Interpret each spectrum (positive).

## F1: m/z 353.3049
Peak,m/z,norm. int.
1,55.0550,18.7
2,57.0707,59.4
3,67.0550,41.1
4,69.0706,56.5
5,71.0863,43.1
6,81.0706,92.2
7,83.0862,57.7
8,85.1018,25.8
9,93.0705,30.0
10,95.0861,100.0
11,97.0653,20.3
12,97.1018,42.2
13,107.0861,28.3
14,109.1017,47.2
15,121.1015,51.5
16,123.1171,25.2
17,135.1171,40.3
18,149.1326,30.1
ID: Composition C22H41O3+; not identified further. Confidence 0.99. It comes off at 7.9 min.
Annotated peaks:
  55.0550: C4H7+
  57.0707: C4H9+
  67.0550: C5H7+
  69.0706: C5H9+
  71.0863: C5H11+
  81.0706: C6H9+
  83.0862: C6H11+
  85.1018: C6H13+
  93.0705: C7H9+
  95.0861: C7H11+
  97.0653: C6H9O+
  97.1018: C7H13+
  107.0861: C8H11+
  109.1017: C8H13+
  121.1015: C9H13+
  135.1171: C10H15+
  149.1326: C11H17+

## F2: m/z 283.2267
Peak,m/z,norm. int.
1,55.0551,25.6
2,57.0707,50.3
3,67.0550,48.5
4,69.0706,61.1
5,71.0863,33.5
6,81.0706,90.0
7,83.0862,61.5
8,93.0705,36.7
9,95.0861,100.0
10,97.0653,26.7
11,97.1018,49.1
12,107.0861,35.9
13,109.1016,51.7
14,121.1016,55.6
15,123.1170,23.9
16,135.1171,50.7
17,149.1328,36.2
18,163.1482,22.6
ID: Composition C17H31O3+; not identified further. Confidence 1.00. It comes off at 6.3 min.
Annotated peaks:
  55.0551: C4H7+
  57.0707: C4H9+
  67.0550: C5H7+
  69.0706: C5H9+
  71.0863: C5H11+
  81.0706: C6H9+
  83.0862: C6H11+
  93.0705: C7H9+
  95.0861: C7H11+
  97.0653: C6H9O+
  97.1018: C7H13+
  107.0861: C8H11+
  109.1016: C8H13+
  121.1016: C9H13+
  135.1171: C10H15+
  149.1328: C11H17+
  163.1482: C12H19+

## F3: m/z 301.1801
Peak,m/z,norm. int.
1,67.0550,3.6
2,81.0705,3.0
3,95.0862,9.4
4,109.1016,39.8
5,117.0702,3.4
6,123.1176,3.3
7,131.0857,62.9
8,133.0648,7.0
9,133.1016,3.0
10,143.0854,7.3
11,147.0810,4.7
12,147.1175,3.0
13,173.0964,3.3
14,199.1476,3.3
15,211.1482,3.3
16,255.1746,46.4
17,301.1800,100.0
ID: C19H25O3+; most likely C19H24O3 as [M+H]+. No structure assigned. Confidence 0.97. It comes off at 5.4 min.
Ranked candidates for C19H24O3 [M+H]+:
  0.49 Angustanoic acid G, CC(=O)c1ccc2c(c1)CCC1C(C)(C(=O)O)CCCC21C
  0.51 other
Annotated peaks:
  67.0550: C5H7+
  81.0705: C6H9+
  95.0862: C7H11+
  109.1016: C8H13+
  117.0702: C9H9+
  131.0857: C10H11+
  133.0648: C9H9O+
  133.1016: C10H13+
  143.0854: C11H11+
  147.0810: C10H11O+
  147.1175: C11H15+
  173.0964: C12H13O+
  211.1482: C16H19+ (C3H6O3 lost)
  255.1746: C18H23O+ (CH2O2 lost)
  301.1800: C19H25O3+ precursor

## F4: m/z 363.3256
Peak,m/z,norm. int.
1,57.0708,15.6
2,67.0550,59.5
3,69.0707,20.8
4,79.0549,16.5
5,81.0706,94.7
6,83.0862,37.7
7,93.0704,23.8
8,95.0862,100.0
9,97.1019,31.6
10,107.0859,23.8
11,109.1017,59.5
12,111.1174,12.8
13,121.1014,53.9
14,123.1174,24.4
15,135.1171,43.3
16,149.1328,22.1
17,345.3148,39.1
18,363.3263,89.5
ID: Composition C24H43O2+; not identified further. Confidence 1.00. It comes off at 8.5 min.
Annotated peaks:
  57.0708: C4H9+
  67.0550: C5H7+
  69.0707: C5H9+
  79.0549: C6H7+
  81.0706: C6H9+
  83.0862: C6H11+
  93.0704: C7H9+
  95.0862: C7H11+
  97.1019: C7H13+
  107.0859: C8H11+
  109.1017: C8H13+
  111.1174: C8H15+
  121.1014: C9H13+
  135.1171: C10H15+
  149.1328: C11H17+
  363.3263: C24H43O2+ precursor

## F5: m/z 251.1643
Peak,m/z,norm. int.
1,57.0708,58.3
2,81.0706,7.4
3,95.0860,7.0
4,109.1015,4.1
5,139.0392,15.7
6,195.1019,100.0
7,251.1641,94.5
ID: C15H23O3+; most likely C15H22O3 as [M+H]+. No structure assigned. Confidence 0.94. It comes off at 5.7 min.
Ranked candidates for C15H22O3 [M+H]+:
  0.20 3,5-Di-Tert-Butyl-4-Hydroxybenzoic Acid, CC(C)(C)c1cc(C(=O)O)cc(C(C)(C)C)c1O
  0.80 other
Annotated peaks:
  57.0708: C4H9+
  81.0706: C6H9+
  95.0860: C7H11+
  109.1015: C8H13+
  139.0392: C7H7O3+
  195.1019: C11H15O3+ (C4H8 lost)
  251.1641: C15H23O3+ precursor

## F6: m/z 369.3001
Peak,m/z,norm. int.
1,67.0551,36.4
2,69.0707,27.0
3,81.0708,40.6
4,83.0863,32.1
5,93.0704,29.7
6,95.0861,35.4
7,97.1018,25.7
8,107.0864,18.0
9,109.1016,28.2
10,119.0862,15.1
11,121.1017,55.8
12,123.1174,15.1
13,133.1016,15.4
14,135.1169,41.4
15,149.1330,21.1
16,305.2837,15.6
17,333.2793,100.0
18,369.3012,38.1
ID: Composition C22H41O4+; not identified further. Confidence 1.00. It comes off at 6.6 min.
Annotated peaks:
  67.0551: C5H7+
  69.0707: C5H9+
  81.0708: C6H9+
  83.0863: C6H11+
  93.0704: C7H9+
  95.0861: C7H11+
  97.1018: C7H13+
  107.0864: C8H11+
  109.1016: C8H13+
  119.0862: C9H11+
  121.1017: C9H13+
  133.1016: C10H13+
  135.1169: C10H15+
  149.1330: C11H17+
  333.2793: C22H37O2+ (2 H2O lost)
  369.3012: C22H41O4+ precursor

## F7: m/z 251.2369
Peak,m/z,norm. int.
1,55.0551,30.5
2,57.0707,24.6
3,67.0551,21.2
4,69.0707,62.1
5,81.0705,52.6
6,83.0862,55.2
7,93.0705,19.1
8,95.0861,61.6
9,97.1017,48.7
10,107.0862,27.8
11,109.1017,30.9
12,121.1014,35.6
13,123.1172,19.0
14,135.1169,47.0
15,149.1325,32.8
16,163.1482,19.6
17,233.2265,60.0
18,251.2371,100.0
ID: Composition C17H31O+; not identified further. Confidence 1.00. It comes off at 7.5 min.
Annotated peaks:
  55.0551: C4H7+
  57.0707: C4H9+
  67.0551: C5H7+
  69.0707: C5H9+
  81.0705: C6H9+
  83.0862: C6H11+
  93.0705: C7H9+
  95.0861: C7H11+
  97.1017: C7H13+
  107.0862: C8H11+
  109.1017: C8H13+
  121.1014: C9H13+
  135.1169: C10H15+
  149.1325: C11H17+
  163.1482: C12H19+ (C5H12O lost)
  233.2265: C17H29+ (H2O lost)
  251.2371: C17H31O+ precursor

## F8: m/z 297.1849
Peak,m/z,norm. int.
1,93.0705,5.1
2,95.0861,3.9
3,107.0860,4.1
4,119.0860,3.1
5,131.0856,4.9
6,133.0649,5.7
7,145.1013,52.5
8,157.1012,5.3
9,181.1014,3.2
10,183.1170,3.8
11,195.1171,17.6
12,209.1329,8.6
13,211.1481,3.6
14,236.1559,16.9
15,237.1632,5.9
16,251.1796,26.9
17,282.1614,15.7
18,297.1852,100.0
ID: Composition C20H25O2+; not identified further. Confidence 1.00. It comes off at 4.6 min.
Annotated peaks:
  93.0705: C7H9+
  95.0861: C7H11+
  107.0860: C8H11+
  119.0860: C9H11+
  131.0856: C10H11+
  133.0649: C9H9O+
  145.1013: C11H13+
  157.1012: C12H13+
  181.1014: C14H13+
  183.1170: C14H15+
  195.1171: C15H15+
  209.1329: C16H17+ (C4H8O2 lost)
  211.1481: C16H19+ (C4H6O2 lost)
  251.1796: C19H23+ (CH2O2 lost)
  297.1852: C20H25O2+ precursor

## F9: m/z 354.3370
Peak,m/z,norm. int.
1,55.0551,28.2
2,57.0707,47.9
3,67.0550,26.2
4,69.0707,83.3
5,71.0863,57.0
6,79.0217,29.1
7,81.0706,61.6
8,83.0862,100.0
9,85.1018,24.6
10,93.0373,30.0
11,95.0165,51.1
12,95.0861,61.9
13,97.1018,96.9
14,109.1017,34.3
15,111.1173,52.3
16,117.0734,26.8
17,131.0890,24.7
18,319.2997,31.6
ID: Composition C22H44NO2+; not identified further. Confidence 1.00. It comes off at 7.9 min.
Annotated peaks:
  55.0551: C4H7+
  57.0707: C4H9+
  67.0550: C5H7+
  69.0707: C5H9+
  71.0863: C5H11+
  81.0706: C6H9+
  83.0862: C6H11+
  85.1018: C6H13+
  95.0861: C7H11+
  97.1018: C7H13+
  109.1017: C8H13+
  111.1173: C8H15+

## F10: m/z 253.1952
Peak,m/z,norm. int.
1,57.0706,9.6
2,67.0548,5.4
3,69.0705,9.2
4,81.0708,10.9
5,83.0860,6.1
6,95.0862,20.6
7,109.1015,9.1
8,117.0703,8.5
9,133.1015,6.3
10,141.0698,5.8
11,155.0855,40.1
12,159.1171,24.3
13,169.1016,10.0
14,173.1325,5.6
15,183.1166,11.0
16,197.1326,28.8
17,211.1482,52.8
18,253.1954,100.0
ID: Composition C19H25+; not identified further. Confidence 1.00. It comes off at 5.9 min.
Annotated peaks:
  57.0706: C4H9+
  67.0548: C5H7+
  69.0705: C5H9+
  81.0708: C6H9+
  83.0860: C6H11+
  95.0862: C7H11+
  109.1015: C8H13+
  117.0703: C9H9+
  133.1015: C10H13+
  141.0698: C11H9+
  155.0855: C12H11+ (C7H14 lost)
  159.1171: C12H15+ (C7H10 lost)
  169.1016: C13H13+ (C6H12 lost)
  173.1325: C13H17+ (C6H8 lost)
  197.1326: C15H17+ (C4H8 lost)
  211.1482: C16H19+ (C3H6 lost)
  253.1954: C19H25+ precursor

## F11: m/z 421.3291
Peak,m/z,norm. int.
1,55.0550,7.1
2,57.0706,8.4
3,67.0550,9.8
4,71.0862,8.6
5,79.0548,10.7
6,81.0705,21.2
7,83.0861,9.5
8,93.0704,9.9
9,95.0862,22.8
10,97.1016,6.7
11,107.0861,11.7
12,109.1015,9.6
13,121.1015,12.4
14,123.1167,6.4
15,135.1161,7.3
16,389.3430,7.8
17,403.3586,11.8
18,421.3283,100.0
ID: C24H46NaO4+; most likely C24H46O4 as [M+Na]+. No structure assigned. This ion alone may not settle the call. Confidence 0.92. It comes off at 8.5 min.
Annotated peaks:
  55.0550: C4H7+
  57.0706: C4H9+
  67.0550: C5H7+
  71.0862: C5H11+
  79.0548: C6H7+
  81.0705: C6H9+
  83.0861: C6H11+
  93.0704: C7H9+
  95.0862: C7H11+
  97.1016: C7H13+
  107.0861: C8H11+
  109.1015: C8H13+
  121.1015: C9H13+
  421.3283: C24H46NaO4+ precursor

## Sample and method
Organism: Homo sapiens
Acquired on: Q Exactive
Extract: methanol-water (4:1)
Clinical group: healthy
Method: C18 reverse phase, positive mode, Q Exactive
Material: cerebrospinal fluid
Title: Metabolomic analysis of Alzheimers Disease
